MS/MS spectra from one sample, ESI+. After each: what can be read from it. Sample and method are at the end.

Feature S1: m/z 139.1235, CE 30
strong (>30%): 139.1235 [precursor]
medium (5-30%): 98.0967 [C6H12N+] 111.0920 [C6H11N2+]
weak (<5%): 72.0304 83.0610 [C4H7N2+] 96.0690 97.0767 [C5H9N2+] 110.0845 127.8586
Result: The ion is C8H15N2+. Confidence 0.99. Eluted at 12 s.

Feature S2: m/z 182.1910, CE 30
strong (>30%): 182.1911 [precursor]
medium (5-30%): 83.0861 [C6H11+] 100.1123 [C6H14N+] 139.1233
weak (<5%): 130.9475
Result: The ion is C12H24N+. Confidence 1.00. Eluted at 21 s.

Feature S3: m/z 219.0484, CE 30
strong (>30%): 95.0495 [C6H7O+] 141.0010 [C6H5O2S+] 219.0483 [precursor]
medium (5-30%): 77.0388 [C6H5+] 82.9451 105.0450
weak (<5%): 89.0598 101.0960 118.0856
Result: The ion is C12H11O2S+. Class: Benzene and substituted derivatives. Confidence 1.00. Eluted at 22 s.

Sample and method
Organism: Homo sapiens
Instrument: Thermo Q Exactive Plus Orbitrap
Study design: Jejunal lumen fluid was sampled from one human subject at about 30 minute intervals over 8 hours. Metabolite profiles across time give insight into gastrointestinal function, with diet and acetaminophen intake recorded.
Material: jejunum lumen supernatant
Time: time point 15
Method: CSH, positive mode
Sample: factor: Time point 15
Data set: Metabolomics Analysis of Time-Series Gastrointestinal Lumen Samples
